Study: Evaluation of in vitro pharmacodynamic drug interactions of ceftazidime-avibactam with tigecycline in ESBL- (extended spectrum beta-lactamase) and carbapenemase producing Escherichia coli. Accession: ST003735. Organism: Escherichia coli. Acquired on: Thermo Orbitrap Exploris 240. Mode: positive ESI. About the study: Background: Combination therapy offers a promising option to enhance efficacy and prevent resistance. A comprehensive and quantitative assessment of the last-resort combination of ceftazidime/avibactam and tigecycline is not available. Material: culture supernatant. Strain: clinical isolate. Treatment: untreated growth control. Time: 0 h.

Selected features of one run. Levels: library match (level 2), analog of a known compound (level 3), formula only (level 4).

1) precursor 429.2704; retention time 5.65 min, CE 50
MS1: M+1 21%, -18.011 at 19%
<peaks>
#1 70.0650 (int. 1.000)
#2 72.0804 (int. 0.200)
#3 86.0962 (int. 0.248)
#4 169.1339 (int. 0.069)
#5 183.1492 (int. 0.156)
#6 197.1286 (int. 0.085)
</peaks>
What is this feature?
Ion C20H37N4O6+, likely [M+H]+ of C20H36N4O6; structure open. Class: Polypeptides.
Possible structures for C20H36N4O6 [M+H]+ (probability): 0.08 CCC(C)C(NC(=O)C1CCCN1C(=O)C(N)C(C)C)C(=O)NC(C(=O)O)C(C)O (in silico); 0.04 CC(C)CC(NC(=O)C1CCCN1C(=O)C(N)C(C)C)C(=O)NC(C(=O)O)C(C)O (in silico); 0.88 not listed
Annotated peaks: 70.0650 C4H8N+; 72.0804 C4H10N+; 86.0962 C5H12N+; 169.1339 C9H17N2O+; 183.1492 C10H19N2O+; 197.1286 C10H17N2O2+

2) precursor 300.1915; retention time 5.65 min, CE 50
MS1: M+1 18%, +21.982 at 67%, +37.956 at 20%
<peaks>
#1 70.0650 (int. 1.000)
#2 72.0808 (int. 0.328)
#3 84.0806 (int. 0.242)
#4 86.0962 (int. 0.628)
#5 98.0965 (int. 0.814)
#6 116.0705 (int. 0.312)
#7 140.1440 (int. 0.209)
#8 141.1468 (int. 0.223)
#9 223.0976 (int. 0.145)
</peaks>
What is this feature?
Ion C14H26N3O4+, likely [M+H]+ of C14H25N3O4; structure open.
Possible structures for C14H25N3O4 [M+H]+ (probability): 0.08 Leu-Ala-Pro, CC(C)CC(N)C(=O)NC(C)C(=O)N1CCCC1C(=O)O; 0.04 Ala-Leu-Pro, CC(C)CC(NC(=O)C(C)N)C(=O)N1CCCC1C(=O)O; 0.03 Ala-Ile-Pro, CCC(C)C(NC(=O)C(C)N)C(=O)N1CCCC1C(=O)O; 0.85 not listed
Annotated peaks: 70.0650 C4H8N+; 72.0808 C4H10N+; 84.0806 C5H10N+; 86.0962 C5H12N+; 98.0965 C6H12N+; 116.0705 C5H10NO2+; 140.1440 C9H18N+

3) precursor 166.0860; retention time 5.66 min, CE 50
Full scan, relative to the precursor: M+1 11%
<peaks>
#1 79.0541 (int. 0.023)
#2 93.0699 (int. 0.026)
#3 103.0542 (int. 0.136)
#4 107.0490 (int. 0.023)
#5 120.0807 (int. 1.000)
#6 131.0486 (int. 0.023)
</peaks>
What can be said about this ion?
Putatively Phenylalanine (C9H11NO2, [M+H]+): NC(Cc1ccccc1)C(=O)O No standard was run, so an isomer is possible.
Annotated peaks: 79.0541 C6H7+ (loss of C3H5NO2); 93.0699 C7H9+ (loss of C2H3NO2); 103.0542 C8H7+ (loss of CH5NO2); 107.0490 C7H7O+ (loss of C2H5NO); 120.0807 C8H10N+ (loss of CH2O2); 131.0486 C9H7O+ (loss of H2O + NH3)

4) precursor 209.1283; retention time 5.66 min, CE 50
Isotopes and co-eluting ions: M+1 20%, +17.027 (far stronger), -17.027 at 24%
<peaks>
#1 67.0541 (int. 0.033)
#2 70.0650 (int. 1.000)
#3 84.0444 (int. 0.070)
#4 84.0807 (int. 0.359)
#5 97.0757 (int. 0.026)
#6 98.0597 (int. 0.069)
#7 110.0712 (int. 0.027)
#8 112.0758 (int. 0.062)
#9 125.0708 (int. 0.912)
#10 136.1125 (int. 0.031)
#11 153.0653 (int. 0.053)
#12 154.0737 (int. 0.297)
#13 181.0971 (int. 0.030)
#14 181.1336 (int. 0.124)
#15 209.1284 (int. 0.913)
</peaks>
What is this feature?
The ion is C11H17N2O2+.
Annotated peaks: 70.0650 C4H8N+; 84.0444 C4H6NO+; 84.0807 C5H10N+; 98.0597 C5H8NO+; 112.0758 C6H10NO+ (loss of C5H7NO); 125.0708 C6H9N2O+ (loss of C5H8O); 153.0653 C7H9N2O2+ (loss of C4H8); 154.0737 C7H10N2O2+•; 181.1336 C10H17N2O+ (loss of CO); 209.1284 C11H17N2O2+ (precursor)

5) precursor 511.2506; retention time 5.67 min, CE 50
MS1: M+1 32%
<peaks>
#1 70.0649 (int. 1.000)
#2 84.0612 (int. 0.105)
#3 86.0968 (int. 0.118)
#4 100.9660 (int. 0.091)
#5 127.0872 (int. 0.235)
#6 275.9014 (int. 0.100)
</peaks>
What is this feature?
The ion is C22H35N6O8+. Class: Polypeptides.
Annotated peaks: 70.0649 C4H8N+; 86.0968 C5H12N+; 127.0872 C6H11N2O+

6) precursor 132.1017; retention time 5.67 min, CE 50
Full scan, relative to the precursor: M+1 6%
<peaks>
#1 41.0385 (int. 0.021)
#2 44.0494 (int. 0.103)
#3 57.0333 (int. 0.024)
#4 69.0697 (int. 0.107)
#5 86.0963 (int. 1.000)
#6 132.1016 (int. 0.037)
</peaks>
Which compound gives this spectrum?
[M+H]+ of C6H13NO2. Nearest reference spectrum Leucine, CC(C)CC(N)C(=O)O; the fit is partial, so an isomer is as likely. Alternative with the same formula: Norleucine (CCCCC(N)C(=O)O).
Annotated peaks: 41.0385 C3H5+ (loss of C3H9NO2); 44.0494 C2H6N+ (loss of C4H8O2); 69.0697 C5H9+ (loss of CH5NO2); 86.0963 C5H12N+ (loss of CH2O2); 132.1016 C6H14NO2+ (precursor)

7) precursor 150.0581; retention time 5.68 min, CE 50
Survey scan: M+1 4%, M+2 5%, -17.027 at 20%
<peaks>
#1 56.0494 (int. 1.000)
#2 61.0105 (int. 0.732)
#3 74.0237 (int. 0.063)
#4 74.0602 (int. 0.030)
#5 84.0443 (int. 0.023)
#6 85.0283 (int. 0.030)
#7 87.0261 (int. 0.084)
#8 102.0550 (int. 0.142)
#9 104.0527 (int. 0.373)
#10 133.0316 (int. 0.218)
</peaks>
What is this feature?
Level 2: Methionine | C5H11NO2S | [M+H]+ | CSCCC(N)C(=O)O.
Annotated peaks: 56.0494 C3H6N+ (loss of C2H6O2S); 61.0105 C2H5S+ (loss of C3H7NO2); 74.0237 C2H4NO2+ (loss of C3H8S); 74.0602 C3H8NO+ (loss of C2H4OS); 84.0443 C4H6NO+ (loss of CH6OS); 85.0283 C4H5O2+ (loss of CH7NS); 87.0261 C4H7S+ (loss of CH5NO2); 102.0550 C4H8NO2+ (loss of CH4S); 104.0527 C4H10NS+ (loss of CH2O2); 133.0316 C5H9O2S+ (loss of NH3)

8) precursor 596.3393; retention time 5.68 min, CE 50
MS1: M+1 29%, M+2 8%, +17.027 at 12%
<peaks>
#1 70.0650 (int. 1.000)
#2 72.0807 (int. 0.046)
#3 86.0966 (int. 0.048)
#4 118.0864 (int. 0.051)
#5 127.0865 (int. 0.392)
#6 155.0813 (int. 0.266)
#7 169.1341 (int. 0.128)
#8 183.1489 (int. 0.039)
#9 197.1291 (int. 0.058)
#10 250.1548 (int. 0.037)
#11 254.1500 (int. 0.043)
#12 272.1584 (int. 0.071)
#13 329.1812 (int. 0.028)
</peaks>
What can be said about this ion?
Ion C27H46N7O8+, likely [M+H]+ of C27H45N7O8; structure open. Class: Polypeptides.
Possible structures for C27H45N7O8 [M+H]+ (probability): 0.10 CC(C)CC(NC(=O)C1CCCN1C(=O)CN)C(=O)NCC(=O)N1CCCC1C(=O)NC(C(=O)NCC(=O)O)C(C)C (in silico); 0.90 not listed
Annotated peaks: 70.0650 C4H8N+; 72.0807 C4H10N+; 86.0966 C5H12N+; 118.0864 C5H12NO2+; 127.0865 C6H11N2O+; 155.0813 C7H11N2O2+; 169.1341 C9H17N2O+; 197.1291 C10H17N2O2+; 254.1500 C12H20N3O3+

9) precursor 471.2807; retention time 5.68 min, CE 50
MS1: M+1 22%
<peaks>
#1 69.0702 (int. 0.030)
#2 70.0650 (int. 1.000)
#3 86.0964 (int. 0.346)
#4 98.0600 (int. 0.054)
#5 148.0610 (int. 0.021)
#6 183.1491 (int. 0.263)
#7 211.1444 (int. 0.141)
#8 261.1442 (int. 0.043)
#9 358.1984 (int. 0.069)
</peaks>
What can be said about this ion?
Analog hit: diprotin A | CCC(C)C(N)C(=O)N1CCCC1C(=O)NC(C(=O)O)C(C)CC | [M+H]+ | delta +129.0426 | +C5H7NO3. 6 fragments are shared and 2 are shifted. Ion C22H39N4O7+, neutral C22H38N4O7. Treat the relationship as a lead only.
Annotated peaks: 69.0702 C5H9+; 70.0650 C4H8N+; 86.0964 C5H12N+; 98.0600 C5H8NO+; 183.1491 C10H19N2O+; 211.1444 C11H19N2O2+; 261.1442 C11H21N2O5+

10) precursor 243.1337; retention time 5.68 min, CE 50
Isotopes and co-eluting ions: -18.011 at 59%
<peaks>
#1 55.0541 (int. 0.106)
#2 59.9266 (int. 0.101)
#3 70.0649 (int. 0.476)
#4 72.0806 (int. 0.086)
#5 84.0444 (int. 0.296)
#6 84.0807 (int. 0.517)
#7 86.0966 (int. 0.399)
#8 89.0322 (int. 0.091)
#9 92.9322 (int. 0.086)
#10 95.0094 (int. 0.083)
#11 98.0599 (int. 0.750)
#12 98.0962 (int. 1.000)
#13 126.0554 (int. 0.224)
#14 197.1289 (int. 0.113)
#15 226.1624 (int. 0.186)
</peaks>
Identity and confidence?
The ion is C11H19N2O4+. Possibly formed in the source.
Annotated peaks: 55.0541 C4H7+; 70.0649 C4H8N+; 72.0806 C4H10N+; 84.0444 C4H6NO+; 84.0807 C5H10N+; 86.0966 C5H12N+; 98.0599 C5H8NO+; 98.0962 C6H12N+; 126.0554 C6H8NO2+; 197.1289 C10H17N2O2+ (loss of CH2O2)

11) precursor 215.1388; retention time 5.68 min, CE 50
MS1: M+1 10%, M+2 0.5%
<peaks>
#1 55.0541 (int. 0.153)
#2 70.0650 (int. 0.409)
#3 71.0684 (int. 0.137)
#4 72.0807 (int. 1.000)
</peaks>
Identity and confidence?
The ion is C10H19N2O3+.
Annotated peaks: 55.0541 C4H7+; 70.0650 C4H8N+; 72.0807 C4H10N+

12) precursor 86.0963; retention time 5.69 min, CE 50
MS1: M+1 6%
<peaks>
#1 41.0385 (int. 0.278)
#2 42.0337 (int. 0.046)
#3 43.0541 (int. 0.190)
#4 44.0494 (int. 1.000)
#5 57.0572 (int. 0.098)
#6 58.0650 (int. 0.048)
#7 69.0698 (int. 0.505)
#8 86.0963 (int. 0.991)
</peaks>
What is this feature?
The ion is C5H12N+. Possibly formed in the source.
Annotated peaks: 41.0385 C3H5+ (loss of C2H7N); 42.0337 C2H4N+ (loss of C3H8); 43.0541 C3H7+ (loss of C2H5N); 44.0494 C2H6N+ (loss of C3H6); 58.0650 C3H8N+ (loss of C2H4); 69.0698 C5H9+ (loss of NH3); 86.0963 C5H12N+ (precursor)
